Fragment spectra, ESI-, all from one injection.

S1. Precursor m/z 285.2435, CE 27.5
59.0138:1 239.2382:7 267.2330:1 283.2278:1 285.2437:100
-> Ion formula C17H33O3-; adduct and structure open. Class: Fatty Acyls. Confidence 1.00.
Peak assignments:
- 59.0138 C2H3O2-
- 239.2382 C16H31O- (loss of CH2O2)
- 267.2330 C17H31O2- (loss of H2O)
- 285.2437 C17H33O3- (precursor)

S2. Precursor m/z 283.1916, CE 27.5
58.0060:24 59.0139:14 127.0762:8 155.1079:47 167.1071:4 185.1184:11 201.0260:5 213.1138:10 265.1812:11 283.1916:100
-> Ion formula C16H27O4-; adduct and structure open. Confidence 1.00.
Peak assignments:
- 59.0139 C2H3O2-
- 127.0762 C7H11O2-
- 155.1079 C9H15O2-
- 167.1071 C10H15O2-
- 185.1184 C10H17O3- (loss of C6H10O)
- 213.1138 C11H17O4- (loss of C5H10)
- 265.1812 C16H25O3- (loss of H2O)
- 283.1916 C16H27O4- (precursor)

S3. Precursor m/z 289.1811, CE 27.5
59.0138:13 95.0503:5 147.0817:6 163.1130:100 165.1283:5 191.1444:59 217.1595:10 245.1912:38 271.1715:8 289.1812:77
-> Likely formula C18H26O3 ([M-H]-, ion C18H25O3-). Confidence 0.98.
Possible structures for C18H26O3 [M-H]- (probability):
- CCC=CCC1C(=O)C=CC1=CCCCCCCC(=O)O, p=0.11
- CCCCCC=CC=C1C(=O)C=CC1CCCCC(=O)O, p=0.08
- none of these, p=0.81
Peak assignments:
- 59.0138 C2H3O2-
- 95.0503 C6H7O-
- 147.0817 C10H11O-
- 163.1130 C11H15O-
- 165.1283 C11H17O-
- 191.1444 C13H19O- (loss of C5H6O2)
- 217.1595 C15H21O- (loss of C3H4O2)
- 245.1912 C17H25O- (loss of CO2)
- 271.1715 C18H23O2- (loss of H2O)
- 289.1812 C18H25O3- (precursor)

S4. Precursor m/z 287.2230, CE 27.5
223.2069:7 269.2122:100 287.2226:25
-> Ion formula C16H31O4-; adduct and structure open. Class: Fatty Acyls. Confidence 0.98.
Peak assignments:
- 223.2069 C15H27O- (loss of CH2O2 + H2O)
- 269.2122 C16H29O3- (loss of H2O)
- 287.2226 C16H31O4- (precursor)

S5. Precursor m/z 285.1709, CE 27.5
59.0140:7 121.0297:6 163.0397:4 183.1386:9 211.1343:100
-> Best ion formula, uncertain: C15H25O5-. Confidence 0.67.
Peak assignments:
- 59.0140 C2H3O2-
- 121.0297 C7H5O2-
- 183.1386 C11H19O2-
- 211.1343 C12H19O3- (loss of C3H6O2)

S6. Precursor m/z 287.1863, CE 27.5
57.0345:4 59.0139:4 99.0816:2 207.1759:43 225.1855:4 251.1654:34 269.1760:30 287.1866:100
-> Likely formula C15H28O5 ([M-H]-, ion C15H27O5-). Confidence 0.99.
Possible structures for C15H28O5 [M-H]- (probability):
- 7-hydroxypentadecanedioic acid, O=C(O)CCCCCCCC(O)CCCCCC(=O)O, p=0.28
- 8-hydroxypentadecanedioic acid, O=C(O)CCCCCCC(O)CCCCCCC(=O)O, p=0.06
- 6-Hydroxypentadecanedioic acid, O=C(O)CCCCCCCCC(O)CCCCC(=O)O, p=0.05
- CCCCCC(O)CCC1C(O)CC(O)C1CC(=O)O, p=0.05
- none of these, p=0.56
Peak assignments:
- 57.0345 C3H5O-
- 59.0139 C2H3O2-
- 99.0816 C6H11O-
- 207.1759 C14H23O- (loss of CH4O4)
- 225.1855 C14H25O2- (loss of CH2O3)
- 251.1654 C15H23O3- (loss of 2 H2O)
- 269.1760 C15H25O4- (loss of H2O)
- 287.1866 C15H27O5- (precursor)

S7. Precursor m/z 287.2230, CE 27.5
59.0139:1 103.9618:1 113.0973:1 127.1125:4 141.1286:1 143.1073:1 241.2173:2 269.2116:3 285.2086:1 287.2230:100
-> Ion formula C16H31O4-; adduct and structure open. Confidence 1.00.
Peak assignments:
- 59.0139 C2H3O2-
- 113.0973 C7H13O-
- 127.1125 C8H15O-
- 141.1286 C9H17O-
- 143.1073 C8H15O2-
- 241.2173 C15H29O2- (loss of CH2O2)
- 269.2116 C16H29O3- (loss of H2O)
- 287.2230 C16H31O4- (precursor)

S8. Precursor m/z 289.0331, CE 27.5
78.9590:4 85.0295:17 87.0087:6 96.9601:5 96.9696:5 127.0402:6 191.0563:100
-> Likely formula C7H15O10P ([M-H]-, ion C7H14O10P-). Confidence 0.99.
Possible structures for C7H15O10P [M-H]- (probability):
- O=C(O)C(O)CC(O)C(O)C(O)COP(=O)(O)O (in silico), p=0.14
- CC(O)(C(=O)O)C(O)C(O)C(O)COP(=O)(O)O (in silico), p=0.07
- none of these, p=0.79
Peak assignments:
- 78.9590 O3P-
- 85.0295 C4H5O2-
- 87.0087 C3H3O3-
- 96.9696 H2O4P-
- 127.0402 C6H7O3-
- 191.0563 C7H11O6- (loss of H3PO4)

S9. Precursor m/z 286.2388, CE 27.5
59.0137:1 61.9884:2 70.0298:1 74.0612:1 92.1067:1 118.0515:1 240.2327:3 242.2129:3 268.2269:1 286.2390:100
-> Ion formula C16H32NO3-; adduct and structure open. Confidence 1.00.
Peak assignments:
- 59.0137 C2H3O2-
- 70.0298 C3H4NO-
- 74.0612 C3H8NO-
- 118.0515 C4H8NO3-
- 240.2327 C15H30NO- (loss of CH2O2)
- 242.2129 C14H28NO2- (loss of C2H4O)
- 286.2390 C16H32NO3- (precursor)

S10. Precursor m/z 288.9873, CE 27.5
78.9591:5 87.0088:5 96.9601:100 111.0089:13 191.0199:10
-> Likely formula C6H10O11S ([M-H]-, ion C6H9O11S-). Confidence 0.98.
Possible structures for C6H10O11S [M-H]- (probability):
- O=C(O)C(O)C(O)C(OS(=O)(=O)O)C(O)C(=O)O (in silico), p=0.13
- 3,4,5,6-tetrahydroxy-2-sulfooxyoxane-2-carboxylic acid, O=C(O)C1(OS(=O)(=O)O)OC(O)C(O)C(O)C1O, p=0.07
- sulfo 2,3,4,5-tetrahydroxy-6-oxohexaneperoxoate, O=CC(O)C(O)C(O)C(O)C(=O)OOS(=O)(=O)O, p=0.05
- O=C(O)C(O)C(O)C(O)C(OS(=O)(=O)O)C(=O)O (in silico), p=0.04
- none of these, p=0.71
Peak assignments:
- 87.0088 C3H3O3-
- 96.9601 HO4S-
- 111.0089 C5H3O3-
- 191.0199 C6H7O7- (loss of H2O4S)

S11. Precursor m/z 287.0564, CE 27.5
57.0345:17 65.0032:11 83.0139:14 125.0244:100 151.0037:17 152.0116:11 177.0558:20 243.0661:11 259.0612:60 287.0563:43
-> [M-H]-, C15H12O6, O=C1c2c(O)cc(O)cc2OC(c2ccc(O)cc2)C1O, Dihydrokaempferol [level 2] The spectrum does not separate it from Maesopsin (O=C1c2c(O)cc(O)cc2OC1(O)Cc1ccc(O)cc1).
Peak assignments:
- 57.0345 C3H5O-
- 65.0032 C4HO-
- 83.0139 C4H3O2-
- 125.0244 C6H5O3-
- 152.0116 C7H4O4-•
- 243.0661 C14H11O4- (loss of CO2)
- 259.0612 C14H11O5- (loss of CO)
- 287.0563 C15H11O6- (precursor)

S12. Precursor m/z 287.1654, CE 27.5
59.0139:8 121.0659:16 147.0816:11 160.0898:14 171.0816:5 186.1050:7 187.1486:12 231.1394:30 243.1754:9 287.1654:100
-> Likely formula C18H24O3 ([M-H]-, ion C18H23O3-). Confidence 0.95.
Peak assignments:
- 59.0139 C2H3O2-
- 121.0659 C8H9O-
- 147.0816 C10H11O-
- 160.0898 C11H12O-•
- 171.0816 C12H11O-
- 186.1050 C13H14O-•
- 187.1486 C14H19-
- 231.1394 C15H19O2- (loss of C3H4O)
- 243.1754 C17H23O- (loss of CO2)
- 287.1654 C18H23O3- (precursor)

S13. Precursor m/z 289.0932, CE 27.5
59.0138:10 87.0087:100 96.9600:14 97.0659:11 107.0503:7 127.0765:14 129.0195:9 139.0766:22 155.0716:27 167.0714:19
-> Likely formula C12H18O8 ([M-H]-, ion C12H17O8-). Confidence 0.83.
Peak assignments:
- 59.0138 C2H3O2-
- 87.0087 C3H3O3-
- 97.0659 C6H9O-
- 107.0503 C7H7O-
- 127.0765 C7H11O2-
- 129.0195 C5H5O4-
- 139.0766 C8H11O2-
- 155.0716 C8H11O3-
- 167.0714 C9H11O3-

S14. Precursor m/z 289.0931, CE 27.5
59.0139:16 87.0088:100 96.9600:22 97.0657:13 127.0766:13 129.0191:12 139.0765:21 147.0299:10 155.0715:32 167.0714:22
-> Likely formula C12H18O8 ([M-H]-, ion C12H17O8-). Confidence 0.83.
Peak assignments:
- 59.0139 C2H3O2-
- 87.0088 C3H3O3-
- 97.0657 C6H9O-
- 127.0766 C7H11O2-
- 129.0191 C5H5O4-
- 139.0765 C8H11O2-
- 147.0299 C5H7O5-
- 155.0715 C8H11O3-
- 167.0714 C9H11O3-

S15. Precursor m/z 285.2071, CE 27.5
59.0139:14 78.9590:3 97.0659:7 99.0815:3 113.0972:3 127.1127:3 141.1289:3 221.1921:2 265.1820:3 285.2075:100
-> Ion formula C16H29O4-; adduct and structure open. Confidence 0.99.
Peak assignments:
- 59.0139 C2H3O2-
- 97.0659 C6H9O-
- 99.0815 C6H11O-
- 113.0972 C7H13O-
- 127.1127 C8H15O-
- 141.1289 C9H17O-
- 221.1921 C15H25O- (loss of CH2O2 + H2O)
- 285.2075 C16H29O4- (precursor)

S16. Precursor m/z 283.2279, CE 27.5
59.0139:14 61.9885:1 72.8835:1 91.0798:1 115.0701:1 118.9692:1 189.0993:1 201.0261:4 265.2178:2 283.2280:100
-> Ion formula C17H31O3-; adduct and structure open. Confidence 0.98.
Peak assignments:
- 59.0139 C2H3O2-
- 265.2178 C17H29O2- (loss of H2O)
- 283.2280 C17H31O3- (precursor)

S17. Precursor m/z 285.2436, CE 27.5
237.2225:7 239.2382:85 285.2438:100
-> Ion formula C17H33O3-; adduct and structure open. Confidence 1.00.
Peak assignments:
- 237.2225 C16H29O- (loss of CH4O2)
- 239.2382 C16H31O- (loss of CH2O2)
- 285.2438 C17H33O3- (precursor)

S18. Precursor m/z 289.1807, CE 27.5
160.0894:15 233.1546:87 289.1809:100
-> Likely formula C18H26O3 ([M-H]-, ion C18H25O3-). Confidence 0.97.
Peak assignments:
- 160.0894 C11H12O-•
- 233.1546 C15H21O2- (loss of C3H4O)
- 289.1809 C18H25O3- (precursor)

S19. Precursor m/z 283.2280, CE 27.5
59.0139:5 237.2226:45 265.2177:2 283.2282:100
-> Ion formula C17H31O3-; adduct and structure open. Confidence 1.00.
Peak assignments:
- 59.0139 C2H3O2-
- 237.2226 C16H29O- (loss of CH2O2)
- 265.2177 C17H29O2- (loss of H2O)
- 283.2282 C17H31O3- (precursor)

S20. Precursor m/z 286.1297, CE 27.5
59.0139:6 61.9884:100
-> Ion formula C13H20NO6-; adduct and structure open. Confidence 0.98.
Peak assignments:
- 59.0139 C2H3O2-

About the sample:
Organism listed for the study: Cycas revoluta
Mass spectrometer: Q Exactive
Study: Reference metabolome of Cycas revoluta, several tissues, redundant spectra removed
